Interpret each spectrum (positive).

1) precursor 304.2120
strong (>30%): 173.1326 [C13H17+] 191.1432 [C13H19O+] 223.1695 [C14H23O2+]
medium (5-30%): 95.0856 [C7H11+] 125.0598 [C7H9O2+] 209.1538 [C13H21O2+] 219.1383 [C14H19O2+] 237.1488 [C14H21O3+] 251.1643 [C15H23O3+] 269.1750 [C15H25O4+]
Interpretation: Ion formula C15H30NO5+; adduct and structure open. Estimated probability 1.00. tR 7.8 min.

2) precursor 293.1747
strong (>30%): 145.1014 [C11H13+] 151.0754 [C9H11O2+] 152.0791 173.0966 [C12H13O+] 215.1080 233.1169 [C14H17O3+] 261.1128 261.1489 [C16H21O3+] 275.1643 [C17H23O3+] 293.1741 [precursor]
Interpretation: Ion formula C17H25O4+; adduct and structure open. Estimated probability 1.00. tR 7.8 min.

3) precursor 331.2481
strong (>30%): 81.0703 [C6H9+] 85.1014 [C6H13+] 95.0856 [C7H11+] 107.0856 [C8H11+] 113.0963 [C7H13O+] 185.1174 [C10H17O3+] 277.2160 [C18H29O2+] 295.2269 [C18H31O3+]
medium (5-30%): 121.1011 [C9H13+] 139.1116 [C9H15O+]
Interpretation: Ion C18H35O5+, likely [M+H]+ of C18H34O5; structure open. Estimated probability 0.92. tR 7.8 min.

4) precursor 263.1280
strong (>30%): 203.1067 [C13H15O2+] 263.1279 [precursor]
medium (5-30%): 95.0492 [C6H7O+] 121.0650 [C8H9O+] 161.0962 [C11H13O+] 163.0755 [C10H11O2+] 185.0963 [C13H13O+] 217.1228 [C14H17O2+] 245.1172 [C15H17O3+] 245.1537
Interpretation: Ion formula C15H19O4+; adduct and structure open. Estimated probability 1.00. tR 7.9 min.

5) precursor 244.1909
strong (>30%): 212.1645 [C12H22NO2+]
medium (5-30%): 81.0701 [C6H9+] 83.0857 [C6H11+] 93.0699 [C7H9+] 149.1326 [C11H17+] 159.1169 [C12H15+] 166.1591 [C11H20N+] 167.1431 [C11H19O+] 194.1539 [C12H20NO+] 209.1538 [C13H21O2+]
Interpretation: Ion C13H26NO3+, likely [M+H]+ of C13H25NO3; structure open. Estimated probability 1.00. tR 7.9 min.

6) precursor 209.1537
strong (>30%): 81.0702 [C6H9+] 107.0856 [C8H11+] 123.0805 [C8H11O+] 131.0856 [C10H11+] 133.1013 [C10H13+] 149.0964 [C10H13O+] 149.1327 [C11H17+] 173.1327 [C13H17+] 191.1432 [C13H19O+] 209.1538 [precursor]
Interpretation: Ion formula C13H21O2+; adduct and structure open. Estimated probability 1.00. tR 7.9 min.

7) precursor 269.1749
strong (>30%): 95.0857 [C7H11+] 107.0856 [C8H11+] 111.0442 [C6H7O2+] 121.0649 [C8H9O+] 173.1325 [C13H17+] 177.0912 191.1432 [C13H19O+] 195.1018 [C11H15O3+] 209.1537 [C13H21O2+] 251.1644 [C15H23O3+]
Interpretation: Ion formula C15H25O4+; adduct and structure open. Estimated probability 1.00. Possibly an in-source product of scan 1. tR 7.9 min.

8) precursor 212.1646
strong (>30%): 149.1327 [C11H17+] 166.1592 [C11H20N+] 212.1647 [precursor]
medium (5-30%): 81.0701 [C6H9+] 83.0858 [C6H11+] 93.0700 [C7H9+] 107.0857 [C8H11+] 121.1013 [C9H13+] 167.1431 [C11H19O+] 194.1540 [C12H20NO+]
Interpretation: Ion formula C12H22NO2+; adduct and structure open. Estimated probability 1.00. tR 7.9 min.

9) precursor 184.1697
strong (>30%): 124.1122 [C8H14N+] 184.1697 [precursor]
medium (5-30%): 79.0546 [C6H7+] 107.0856 [C8H11+] 114.0915 [C6H12NO+] 152.1071 170.1177
weak (<5%): 83.0857 [C6H11+] 113.1074 124.0841
Interpretation: Ion formula C11H22NO+; adduct and structure open. Estimated probability 0.98. tR 7.9 min.

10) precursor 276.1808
strong (>30%): 167.1068 [C10H15O2+] 195.1016 [C11H15O3+] 213.1122 [C11H17O4+] 227.1279 [C12H19O4+]
medium (5-30%): 121.1012 [C9H13+] 131.0856 [C10H11+] 139.1118 [C9H15O+] 149.0962 [C10H13O+] 177.0910 [C11H13O2+] 181.1223 [C11H17O2+]
Interpretation: Ion formula C13H26NO5+; adduct and structure open. Estimated probability 1.00. tR 7.9 min.

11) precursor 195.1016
strong (>30%): 79.0545 [C6H7+] 93.0700 [C7H9+] 97.0649 [C6H9O+] 107.0856 [C8H11+] 111.0442 [C6H7O2+] 121.1013 [C9H13+] 139.1118 [C9H15O+] 149.0962 [C10H13O+] 167.1068 [C10H15O2+] 195.1019 [precursor]
Interpretation: Ion formula C11H15O3+; adduct and structure open. Estimated probability 1.00. tR 7.9 min.

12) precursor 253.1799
strong (>30%): 95.0492 [C6H7O+] 235.1695 [C15H23O2+] 253.1800 [precursor]
medium (5-30%): 81.0701 [C6H9+] 93.0700 [C7H9+] 95.0856 [C7H11+] 97.0649 [C6H9O+] 107.0856 [C8H11+] 133.1012 [C10H13+] 149.1325 [C11H17+]
Interpretation: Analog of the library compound (CC1=C(CCC(C)CC(=O)O)C2(C)CCCC(C)(C)C2C(=O)C1); mass difference -68.0626, -C5H8. 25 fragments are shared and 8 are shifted. Formula C15H24O3, [M+H]+. The link is tentative. tR 7.9 min.

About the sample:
Mass spectrometer: Q Exactive
Preparation in this study: Dissolved organic matter, solid-phase extracted (PPL); LC-MS/MS on Q Exactive, positive mode.
This injection: method: Q Exactive, positive mode, MS2; material: dissolved organic matter
Title: DOM Interlab-LCMS Lab1
